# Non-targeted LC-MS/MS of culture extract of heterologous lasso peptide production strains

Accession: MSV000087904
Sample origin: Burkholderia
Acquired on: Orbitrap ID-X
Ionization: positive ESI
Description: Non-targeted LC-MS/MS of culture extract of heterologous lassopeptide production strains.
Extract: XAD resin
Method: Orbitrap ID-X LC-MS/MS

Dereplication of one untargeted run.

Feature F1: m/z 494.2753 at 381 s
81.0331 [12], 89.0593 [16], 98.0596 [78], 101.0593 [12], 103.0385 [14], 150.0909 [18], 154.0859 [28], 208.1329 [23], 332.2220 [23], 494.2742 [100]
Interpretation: Composition C26H40NO8+; not identified further.
Annotated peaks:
- m/z 81.0331 C5H5O+
- m/z 89.0593 C4H9O2+
- m/z 98.0596 C5H8NO+
- m/z 101.0593 C5H9O2+
- m/z 103.0385 C4H7O3+
- m/z 150.0909 C9H12NO+
- m/z 154.0859 C8H12NO2+
- m/z 208.1329 C12H18NO2+
- m/z 332.2220 C20H30NO3+
- m/z 494.2742 C26H40NO8+ precursor

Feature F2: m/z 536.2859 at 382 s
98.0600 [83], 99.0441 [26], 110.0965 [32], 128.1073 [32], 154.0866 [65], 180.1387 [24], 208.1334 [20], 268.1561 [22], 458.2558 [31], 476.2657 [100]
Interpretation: Composition C28H42NO9+; not identified further.
Annotated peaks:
- m/z 98.0600 C5H8NO+
- m/z 99.0441 C5H7O2+
- m/z 110.0965 C7H12N+
- m/z 128.1073 C7H14NO+
- m/z 154.0866 C8H12NO2+
- m/z 180.1387 C11H18NO+
- m/z 208.1334 C12H18NO2+
- m/z 476.2657 C26H38NO7+

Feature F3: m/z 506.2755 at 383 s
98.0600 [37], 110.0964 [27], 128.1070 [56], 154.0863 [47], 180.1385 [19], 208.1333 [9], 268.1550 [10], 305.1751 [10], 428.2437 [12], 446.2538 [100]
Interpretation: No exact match. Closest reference: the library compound, CC(=O)OC(C)C=CC(=O)NC1CC(C)C(CC=C(C)C=CC2OC(C)(O)CC3(CO3)C2O)OC1C ([M+H-2H2O]+ 472.2694), shifted by +34.0055 (+H2O2). That gives C27H40NO8+. The scaffold is a hypothesis.
Annotated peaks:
- m/z 98.0600 C5H8NO+
- m/z 110.0964 C7H12N+
- m/z 128.1070 C7H14NO+
- m/z 154.0863 C8H12NO2+
- m/z 180.1385 C11H18NO+
- m/z 208.1333 C12H18NO2+
- m/z 268.1550 C14H22NO4+
- m/z 428.2437 C25H34NO5+
- m/z 446.2538 C25H36NO6+

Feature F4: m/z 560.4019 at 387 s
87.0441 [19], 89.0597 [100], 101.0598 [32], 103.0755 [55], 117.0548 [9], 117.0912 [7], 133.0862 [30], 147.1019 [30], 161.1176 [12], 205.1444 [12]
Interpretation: Likely formula C26H54O11 ([M+NH4]+, ion C26H58NO11+). Likely class: Organooxygen compounds.
Annotated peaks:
- m/z 87.0441 C4H7O2+
- m/z 89.0597 C4H9O2+
- m/z 101.0598 C5H9O2+
- m/z 103.0755 C5H11O2+
- m/z 117.0548 C5H9O3+
- m/z 117.0912 C6H13O2+
- m/z 147.1019 C7H15O3+
- m/z 161.1176 C8H17O3+
- m/z 205.1444 C10H21O4+

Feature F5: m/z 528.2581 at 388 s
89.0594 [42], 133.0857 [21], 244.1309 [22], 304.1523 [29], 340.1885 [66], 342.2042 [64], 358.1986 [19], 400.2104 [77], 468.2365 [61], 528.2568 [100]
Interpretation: Likely formula C27H39NO8 ([M+Na]+, ion C27H39NNaO8+).
Annotated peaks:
- m/z 244.1309 C13H19NNaO2+
- m/z 304.1523 C15H23NNaO4+
- m/z 340.1885 C19H27NNaO3+
- m/z 342.2042 C19H29NNaO3+
- m/z 358.1986 C19H29NNaO4+
- m/z 400.2104 C21H31NNaO5+
- m/z 468.2365 C25H35NNaO6+
- m/z 528.2568 C27H39NNaO8+ precursor

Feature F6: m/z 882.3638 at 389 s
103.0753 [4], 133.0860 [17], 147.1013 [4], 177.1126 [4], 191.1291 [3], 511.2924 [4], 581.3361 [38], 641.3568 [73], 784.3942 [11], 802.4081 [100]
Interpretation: Unassigned.

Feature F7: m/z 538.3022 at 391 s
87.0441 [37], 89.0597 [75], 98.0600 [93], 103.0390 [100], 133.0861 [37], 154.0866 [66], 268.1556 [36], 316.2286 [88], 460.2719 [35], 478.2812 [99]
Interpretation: Likely formula C28H43NO9 ([M+H]+, ion C28H44NO9+).
Chance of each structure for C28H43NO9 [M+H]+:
- CC(=O)OC(C)C=CC(=O)NC1CC(C)C(CC=C(C)C=CC2CC(O)(CO)CC(CC(=O)O)O2)OC1C (in silico): 0.06
- CCC(=O)OC(C)C=CC(=O)NC1CC(C)C(CC=C(C)C=CC2OC(C)(O)C(O)C3(CO3)C2O)OC1C: 0.06
- CC(=O)OC(C)C=CC(=O)NC1CC(C)C(CC=C(C)C=CC2OC(CC(=O)O)CC(CO)C2O)OC1C: 0.04
- not listed: 0.84
Annotated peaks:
- m/z 87.0441 C4H7O2+
- m/z 89.0597 C4H9O2+
- m/z 98.0600 C5H8NO+
- m/z 103.0390 C4H7O3+
- m/z 154.0866 C8H12NO2+
- m/z 478.2812 C26H40NO7+

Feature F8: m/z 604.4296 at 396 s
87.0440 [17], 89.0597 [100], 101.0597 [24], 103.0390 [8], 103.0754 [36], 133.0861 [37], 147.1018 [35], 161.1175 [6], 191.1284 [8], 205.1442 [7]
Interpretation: Likely formula C28H58O12 ([M+NH4]+, ion C28H62NO12+). Likely class: Organooxygen compounds.
Annotated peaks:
- m/z 87.0440 C4H7O2+
- m/z 89.0597 C4H9O2+
- m/z 101.0597 C5H9O2+
- m/z 103.0390 C4H7O3+
- m/z 103.0754 C5H11O2+
- m/z 147.1018 C7H15O3+
- m/z 161.1175 C8H17O3+
- m/z 191.1284 C9H19O4+
- m/z 205.1442 C10H21O4+

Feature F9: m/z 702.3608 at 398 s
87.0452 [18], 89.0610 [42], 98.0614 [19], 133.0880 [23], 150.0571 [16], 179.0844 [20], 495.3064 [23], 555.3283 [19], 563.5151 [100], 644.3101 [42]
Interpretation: Unassigned.

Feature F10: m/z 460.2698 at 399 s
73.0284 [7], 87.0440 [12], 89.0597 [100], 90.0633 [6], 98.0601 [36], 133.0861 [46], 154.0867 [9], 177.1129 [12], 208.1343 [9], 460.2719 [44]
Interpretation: Composition C26H38NO6+; not identified further.
Annotated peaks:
- m/z 73.0284 C3H5O2+
- m/z 87.0440 C4H7O2+
- m/z 98.0601 C5H8NO+
- m/z 154.0867 C8H12NO2+
- m/z 208.1343 C12H18NO2+
- m/z 460.2719 C26H38NO6+ precursor

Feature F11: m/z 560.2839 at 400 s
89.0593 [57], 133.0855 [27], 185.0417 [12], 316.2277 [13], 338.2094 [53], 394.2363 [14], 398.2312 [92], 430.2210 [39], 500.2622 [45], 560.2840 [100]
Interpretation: Likely formula C28H43NO9 ([M+Na]+, ion C28H43NNaO9+).
Chance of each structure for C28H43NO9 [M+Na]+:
- CC(=O)OC(C)C=CC(=O)NC1CC(C)C(CC=C(C)C=CC2CC(O)(CO)CC(CC(=O)O)O2)OC1C (in silico): 0.12
- CC(=O)OC(C)C=CC(=O)NC1CC(C)C(CC=C(C)C=CC2CC(C)(O)CC(O)(CC(=O)O)O2)OC1C: 0.09
- COC(=O)CC1CC(O)C(O)C(C=CC(C)=CCC2OC(C)C(NC(=O)C=CC(C)OC(C)=O)CC2C)O1: 0.03
- not listed: 0.76
Annotated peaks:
- m/z 89.0593 C4H9O2+
- m/z 185.0417 C6H10NaO5+
- m/z 316.2277 C20H30NO2+
- m/z 338.2094 C20H29NNaO2+
- m/z 394.2363 C23H33NNaO3+
- m/z 398.2312 C22H33NNaO4+
- m/z 430.2210 C22H33NNaO6+
- m/z 500.2622 C26H39NNaO7+
- m/z 560.2840 C28H43NNaO9+ precursor

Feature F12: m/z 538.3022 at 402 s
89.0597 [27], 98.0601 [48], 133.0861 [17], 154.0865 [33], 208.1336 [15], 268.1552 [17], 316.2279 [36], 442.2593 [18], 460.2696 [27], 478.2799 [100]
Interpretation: Composition C28H44NO9+; not identified further.
Annotated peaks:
- m/z 89.0597 C4H9O2+
- m/z 98.0601 C5H8NO+
- m/z 154.0865 C8H12NO2+
- m/z 208.1336 C12H18NO2+
- m/z 268.1552 C14H22NO4+
- m/z 316.2279 C20H30NO2+
- m/z 442.2593 C26H36NO5+
- m/z 460.2696 C26H38NO6+
- m/z 478.2799 C26H40NO7+

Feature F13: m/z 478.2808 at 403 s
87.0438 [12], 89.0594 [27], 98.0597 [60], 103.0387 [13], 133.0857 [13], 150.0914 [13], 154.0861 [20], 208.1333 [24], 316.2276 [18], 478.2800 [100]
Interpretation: Composition C26H40NO7+; not identified further.
Annotated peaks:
- m/z 87.0438 C4H7O2+
- m/z 98.0597 C5H8NO+
- m/z 103.0387 C4H7O3+
- m/z 150.0914 C9H12NO+
- m/z 154.0861 C8H12NO2+
- m/z 208.1333 C12H18NO2+
- m/z 316.2276 C20H30NO2+
- m/z 478.2800 C26H40NO7+ precursor

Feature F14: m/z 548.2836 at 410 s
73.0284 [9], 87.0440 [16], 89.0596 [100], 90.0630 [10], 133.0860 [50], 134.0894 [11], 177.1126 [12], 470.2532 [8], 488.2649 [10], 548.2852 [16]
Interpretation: Likely formula C27H43NO9 ([M+Na]+, ion C27H43NNaO9+).
Chance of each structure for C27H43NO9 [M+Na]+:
- Spliceostatin H, CC(=O)OC(C)C=CC(=O)NC1CC(C)C(CC=C(C)C=CC2OC(C)(O)CC(O)(CO)C2O)OC1C: 0.11
- CC(=O)OC(C)C=CC(=O)NC1CC(C)C(CC=C(C)CCC2OC(C)(O)C(O)C3(CO3)C2O)OC1C: 0.04
- not listed: 0.85
Annotated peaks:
- m/z 73.0284 C3H5O2+
- m/z 87.0440 C4H7O2+
- m/z 89.0596 C4H9O2+
- m/z 177.1126 C8H17O4+
- m/z 470.2532 C27H36NO6+
- m/z 488.2649 C27H38NO7+
- m/z 548.2852 C27H43NNaO9+ precursor

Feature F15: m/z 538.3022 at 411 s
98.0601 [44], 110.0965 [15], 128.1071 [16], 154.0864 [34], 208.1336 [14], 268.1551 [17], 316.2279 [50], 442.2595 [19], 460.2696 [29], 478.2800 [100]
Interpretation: Composition C28H44NO9+; not identified further.
Annotated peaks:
- m/z 98.0601 C5H8NO+
- m/z 110.0965 C7H12N+
- m/z 128.1071 C7H14NO+
- m/z 154.0864 C8H12NO2+
- m/z 208.1336 C12H18NO2+
- m/z 268.1551 C14H22NO4+
- m/z 316.2279 C20H30NO2+
- m/z 442.2595 C26H36NO5+
- m/z 460.2696 C26H38NO6+
- m/z 478.2800 C26H40NO7+

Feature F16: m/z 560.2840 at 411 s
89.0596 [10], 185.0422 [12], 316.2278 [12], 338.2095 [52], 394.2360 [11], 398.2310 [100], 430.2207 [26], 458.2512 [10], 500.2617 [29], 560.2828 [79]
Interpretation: Likely formula C28H43NO9 ([M+Na]+, ion C28H43NNaO9+).
Chance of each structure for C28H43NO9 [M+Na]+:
- CC(=O)OC(C)C=CC(=O)NC1CC(C)C(CC=C(C)C=CC2CC(O)(CO)CC(CC(=O)O)O2)OC1C (in silico): 0.12
- CC(=O)OC(C)C=CC(=O)NC1CC(C)C(CC=C(C)C=CC2CC(C)(O)CC(O)(CC(=O)O)O2)OC1C: 0.09
- COC(=O)CC1CC(O)C(O)C(C=CC(C)=CCC2OC(C)C(NC(=O)C=CC(C)OC(C)=O)CC2C)O1: 0.03
- not listed: 0.76
Annotated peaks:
- m/z 89.0596 C4H9O2+
- m/z 185.0422 C6H10NaO5+
- m/z 316.2278 C20H30NO2+
- m/z 338.2095 C20H29NNaO2+
- m/z 394.2360 C23H33NNaO3+
- m/z 398.2310 C22H33NNaO4+
- m/z 430.2207 C22H33NNaO6+
- m/z 458.2512 C24H37NNaO6+
- m/z 500.2617 C26H39NNaO7+
- m/z 560.2828 C28H43NNaO9+ precursor

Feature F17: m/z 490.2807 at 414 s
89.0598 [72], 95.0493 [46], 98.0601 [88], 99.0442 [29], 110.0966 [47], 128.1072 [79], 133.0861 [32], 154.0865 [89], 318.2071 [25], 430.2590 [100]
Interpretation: Composition C27H40NO7+; not identified further.
Annotated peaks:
- m/z 95.0493 C6H7O+
- m/z 98.0601 C5H8NO+
- m/z 99.0442 C5H7O2+
- m/z 110.0966 C7H12N+
- m/z 128.1072 C7H14NO+
- m/z 154.0865 C8H12NO2+
- m/z 318.2071 C19H28NO3+
- m/z 430.2590 C25H36NO5+

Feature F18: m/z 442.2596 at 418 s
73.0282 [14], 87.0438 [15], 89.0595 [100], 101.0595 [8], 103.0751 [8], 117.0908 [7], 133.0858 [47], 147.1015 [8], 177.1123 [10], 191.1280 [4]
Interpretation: Composition C26H36NO5+; not identified further. This ion alone may not settle the call.
Annotated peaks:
- m/z 73.0282 C3H5O2+
- m/z 87.0438 C4H7O2+
- m/z 101.0595 C5H9O2+
- m/z 103.0751 C5H11O2+
- m/z 117.0908 C6H13O2+
- m/z 147.1015 C7H15O3+
- m/z 191.1280 C9H19O4+

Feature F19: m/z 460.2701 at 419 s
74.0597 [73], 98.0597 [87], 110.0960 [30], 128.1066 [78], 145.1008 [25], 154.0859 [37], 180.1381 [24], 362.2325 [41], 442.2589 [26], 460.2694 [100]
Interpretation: Composition C26H38NO6+; not identified further.
Annotated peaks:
- m/z 74.0597 C3H8NO+
- m/z 98.0597 C5H8NO+
- m/z 110.0960 C7H12N+
- m/z 128.1066 C7H14NO+
- m/z 145.1008 C11H13+
- m/z 154.0859 C8H12NO2+
- m/z 180.1381 C11H18NO+
- m/z 362.2325 C21H32NO4+
- m/z 442.2589 C26H36NO5+
- m/z 460.2694 C26H38NO6+ precursor

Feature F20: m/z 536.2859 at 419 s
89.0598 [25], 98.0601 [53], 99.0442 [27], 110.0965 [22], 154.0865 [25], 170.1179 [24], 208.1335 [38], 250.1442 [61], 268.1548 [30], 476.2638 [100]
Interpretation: Composition C28H42NO9+; not identified further.
Annotated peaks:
- m/z 89.0598 C4H9O2+
- m/z 98.0601 C5H8NO+
- m/z 99.0442 C5H7O2+
- m/z 110.0965 C7H12N+
- m/z 154.0865 C8H12NO2+
- m/z 170.1179 C9H16NO2+
- m/z 208.1335 C12H18NO2+
- m/z 250.1442 C14H20NO3+
- m/z 268.1548 C14H22NO4+
- m/z 476.2638 C26H38NO7+

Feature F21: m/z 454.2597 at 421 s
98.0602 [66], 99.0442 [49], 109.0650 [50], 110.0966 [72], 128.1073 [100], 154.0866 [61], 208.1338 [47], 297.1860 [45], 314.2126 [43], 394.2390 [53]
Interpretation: Composition C27H36NO5+; not identified further.
Annotated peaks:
- m/z 98.0602 C5H8NO+
- m/z 99.0442 C5H7O2+
- m/z 109.0650 C7H9O+
- m/z 110.0966 C7H12N+
- m/z 128.1073 C7H14NO+
- m/z 154.0866 C8H12NO2+
- m/z 208.1338 C12H18NO2+
- m/z 297.1860 C20H25O2+
- m/z 314.2126 C20H28NO2+
- m/z 394.2390 C25H32NO3+

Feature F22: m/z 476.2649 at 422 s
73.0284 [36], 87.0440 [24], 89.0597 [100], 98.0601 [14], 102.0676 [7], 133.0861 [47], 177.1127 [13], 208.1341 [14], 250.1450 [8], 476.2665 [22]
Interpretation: Tentative composition C26H38NO7+. May be an in-source fragment of F20.
Annotated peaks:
- m/z 73.0284 C3H5O2+
- m/z 87.0440 C4H7O2+
- m/z 98.0601 C5H8NO+
- m/z 208.1341 C12H18NO2+
- m/z 476.2665 C26H38NO7+ precursor

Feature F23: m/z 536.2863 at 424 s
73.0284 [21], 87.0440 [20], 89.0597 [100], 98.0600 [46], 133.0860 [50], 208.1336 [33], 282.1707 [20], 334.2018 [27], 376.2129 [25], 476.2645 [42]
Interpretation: Composition C28H42NO9+; not identified further.
Annotated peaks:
- m/z 73.0284 C3H5O2+
- m/z 87.0440 C4H7O2+
- m/z 89.0597 C4H9O2+
- m/z 98.0600 C5H8NO+
- m/z 208.1336 C12H18NO2+
- m/z 282.1707 C15H24NO4+
- m/z 334.2018 C19H28NO4+
- m/z 376.2129 C21H30NO5+
- m/z 476.2645 C26H38NO7+

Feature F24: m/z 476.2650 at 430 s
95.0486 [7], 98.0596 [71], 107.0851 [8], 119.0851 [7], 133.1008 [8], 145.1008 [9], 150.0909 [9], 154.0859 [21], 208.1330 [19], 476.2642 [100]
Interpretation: Composition C26H38NO7+; not identified further.
Annotated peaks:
- m/z 95.0486 C6H7O+
- m/z 98.0596 C5H8NO+
- m/z 107.0851 C8H11+
- m/z 119.0851 C9H11+
- m/z 145.1008 C11H13+
- m/z 150.0909 C9H12NO+
- m/z 154.0859 C8H12NO2+
- m/z 208.1330 C12H18NO2+
- m/z 476.2642 C26H38NO7+ precursor

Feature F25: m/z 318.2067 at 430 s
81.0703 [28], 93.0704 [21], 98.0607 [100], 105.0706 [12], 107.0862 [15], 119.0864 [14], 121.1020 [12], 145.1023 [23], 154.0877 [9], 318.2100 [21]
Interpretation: Composition C19H28NO3+; not identified further.
Annotated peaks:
- m/z 81.0703 C6H9+
- m/z 93.0704 C7H9+
- m/z 98.0607 C5H8NO+
- m/z 105.0706 C8H9+
- m/z 107.0862 C8H11+
- m/z 119.0864 C9H11+
- m/z 121.1020 C9H13+
- m/z 318.2100 C19H28NO3+ precursor

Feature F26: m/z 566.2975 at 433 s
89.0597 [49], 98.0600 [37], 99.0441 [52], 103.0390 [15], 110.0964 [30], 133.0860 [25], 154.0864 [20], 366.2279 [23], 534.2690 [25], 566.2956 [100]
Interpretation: Likely formula C29H43NO10 ([M+H]+, ion C29H44NO10+).
Annotated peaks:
- m/z 89.0597 C4H9O2+
- m/z 98.0600 C5H8NO+
- m/z 99.0441 C5H7O2+
- m/z 103.0390 C4H7O3+
- m/z 110.0964 C7H12N+
- m/z 154.0864 C8H12NO2+
- m/z 366.2279 C20H32NO5+
- m/z 534.2690 C28H40NO9+
- m/z 566.2956 C29H44NO10+ precursor

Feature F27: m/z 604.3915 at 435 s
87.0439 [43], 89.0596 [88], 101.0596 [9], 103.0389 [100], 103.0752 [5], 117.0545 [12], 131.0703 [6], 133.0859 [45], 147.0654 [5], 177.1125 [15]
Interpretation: Likely formula C27H54O13 ([M+NH4]+, ion C27H58NO13+). Likely class: Carboxylic acids and derivatives.
Chance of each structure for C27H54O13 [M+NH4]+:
- COCCOCCOCCOCCOCCOCCOCCOCCOCCOCCOCC(=O)OC(C)(C)C: 0.10
- not listed: 0.90
Annotated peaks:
- m/z 87.0439 C4H7O2+
- m/z 89.0596 C4H9O2+
- m/z 101.0596 C5H9O2+
- m/z 103.0389 C4H7O3+
- m/z 103.0752 C5H11O2+
- m/z 117.0545 C5H9O3+
- m/z 131.0703 C6H11O3+
- m/z 147.0654 C6H11O4+
- m/z 177.1125 C8H17O4+

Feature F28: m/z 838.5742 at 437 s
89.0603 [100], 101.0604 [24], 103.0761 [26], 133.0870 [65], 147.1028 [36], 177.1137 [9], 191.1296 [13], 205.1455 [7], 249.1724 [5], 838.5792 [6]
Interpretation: No annotation.

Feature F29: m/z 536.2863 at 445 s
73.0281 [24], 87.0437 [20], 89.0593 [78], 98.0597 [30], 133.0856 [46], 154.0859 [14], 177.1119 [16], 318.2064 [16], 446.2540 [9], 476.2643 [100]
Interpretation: Composition C28H42NO9+; not identified further.
Annotated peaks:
- m/z 73.0281 C3H5O2+
- m/z 87.0437 C4H7O2+
- m/z 89.0593 C4H9O2+
- m/z 98.0597 C5H8NO+
- m/z 154.0859 C8H12NO2+
- m/z 177.1119 C8H17O4+
- m/z 318.2064 C19H28NO3+
- m/z 446.2540 C25H36NO6+
- m/z 476.2643 C26H38NO7+

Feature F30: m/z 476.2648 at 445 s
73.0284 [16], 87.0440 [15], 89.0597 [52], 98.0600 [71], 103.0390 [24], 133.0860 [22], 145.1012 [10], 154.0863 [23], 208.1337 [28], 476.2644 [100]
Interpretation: Composition C26H38NO7+; not identified further.
Annotated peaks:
- m/z 73.0284 C3H5O2+
- m/z 87.0440 C4H7O2+
- m/z 98.0600 C5H8NO+
- m/z 103.0390 C4H7O3+
- m/z 145.1012 C11H13+
- m/z 154.0863 C8H12NO2+
- m/z 208.1337 C12H18NO2+
- m/z 476.2644 C26H38NO7+ precursor

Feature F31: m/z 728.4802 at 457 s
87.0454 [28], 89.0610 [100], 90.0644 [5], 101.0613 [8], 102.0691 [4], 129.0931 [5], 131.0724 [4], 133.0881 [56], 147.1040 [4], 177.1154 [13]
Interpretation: Unknown.

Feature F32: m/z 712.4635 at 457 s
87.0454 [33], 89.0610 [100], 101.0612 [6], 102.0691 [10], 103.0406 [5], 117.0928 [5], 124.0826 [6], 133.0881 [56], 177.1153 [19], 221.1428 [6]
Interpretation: Unknown.

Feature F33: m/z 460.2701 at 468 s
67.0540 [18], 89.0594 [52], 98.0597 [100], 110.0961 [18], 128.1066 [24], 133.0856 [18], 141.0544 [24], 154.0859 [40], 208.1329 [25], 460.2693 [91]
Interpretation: Composition C26H38NO6+; not identified further.
Annotated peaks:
- m/z 67.0540 C5H7+
- m/z 98.0597 C5H8NO+
- m/z 110.0961 C7H12N+
- m/z 128.1066 C7H14NO+
- m/z 141.0544 C7H9O3+
- m/z 154.0859 C8H12NO2+
- m/z 208.1329 C12H18NO2+
- m/z 460.2693 C26H38NO6+ precursor

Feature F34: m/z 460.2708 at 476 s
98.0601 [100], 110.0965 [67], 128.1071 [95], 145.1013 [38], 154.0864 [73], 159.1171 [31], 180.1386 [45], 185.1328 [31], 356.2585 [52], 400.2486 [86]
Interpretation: Composition C26H38NO6+; not identified further.
Chance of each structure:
- CC(=O)OC(C)C=CC(=O)NC1CC(C)C(CC=C(C)C=CC2OCCC3(CO3)C2O)OC1C as [M+H-H2O]+: 0.18
- Spliceostatin E, CC(=O)OC(C)C=CC(=O)NC1CC(C)C(CC=C(C)C=CC2CC(C)=CC(=O)O2)OC1C as [M+H]+: 0.13
- not listed: 0.69
Annotated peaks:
- m/z 98.0601 C5H8NO+
- m/z 110.0965 C7H12N+
- m/z 128.1071 C7H14NO+
- m/z 145.1013 C11H13+
- m/z 154.0864 C8H12NO2+
- m/z 159.1171 C12H15+
- m/z 180.1386 C11H18NO+
- m/z 185.1328 C14H17+
- m/z 356.2585 C23H34NO2+
- m/z 400.2486 C24H34NO4+

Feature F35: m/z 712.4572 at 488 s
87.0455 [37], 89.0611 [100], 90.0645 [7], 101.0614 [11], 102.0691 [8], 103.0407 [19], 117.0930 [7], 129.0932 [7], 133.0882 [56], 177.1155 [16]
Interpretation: No annotation.

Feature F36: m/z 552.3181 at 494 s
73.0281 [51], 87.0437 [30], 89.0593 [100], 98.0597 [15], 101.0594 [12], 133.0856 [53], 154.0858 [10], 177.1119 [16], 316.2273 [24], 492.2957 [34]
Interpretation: Composition C29H46NO9+; not identified further.
Annotated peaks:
- m/z 73.0281 C3H5O2+
- m/z 87.0437 C4H7O2+
- m/z 89.0593 C4H9O2+
- m/z 98.0597 C5H8NO+
- m/z 101.0594 C5H9O2+
- m/z 154.0858 C8H12NO2+
- m/z 177.1119 C8H17O4+
- m/z 316.2273 C20H30NO2+
- m/z 492.2957 C27H42NO7+

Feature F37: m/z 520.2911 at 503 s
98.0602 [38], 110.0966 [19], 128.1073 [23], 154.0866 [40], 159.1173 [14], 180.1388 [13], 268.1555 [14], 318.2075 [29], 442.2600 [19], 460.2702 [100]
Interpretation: Composition C28H42NO8+; not identified further.
Annotated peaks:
- m/z 98.0602 C5H8NO+
- m/z 110.0966 C7H12N+
- m/z 128.1073 C7H14NO+
- m/z 154.0866 C8H12NO2+
- m/z 159.1173 C12H15+
- m/z 180.1388 C11H18NO+
- m/z 318.2075 C19H28NO3+
- m/z 442.2600 C26H36NO5+
- m/z 460.2702 C26H38NO6+

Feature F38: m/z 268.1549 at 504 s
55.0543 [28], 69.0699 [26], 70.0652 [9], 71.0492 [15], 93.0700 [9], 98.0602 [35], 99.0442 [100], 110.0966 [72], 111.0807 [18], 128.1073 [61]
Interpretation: Composition C14H22NO4+; not identified further. Possibly formed in the source.
Annotated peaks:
- m/z 55.0543 C4H7+
- m/z 69.0699 C5H9+
- m/z 70.0652 C4H8N+
- m/z 71.0492 C4H7O+
- m/z 93.0700 C7H9+
- m/z 98.0602 C5H8NO+
- m/z 99.0442 C5H7O2+
- m/z 110.0966 C7H12N+
- m/z 111.0807 C7H11O+
- m/z 128.1073 C7H14NO+
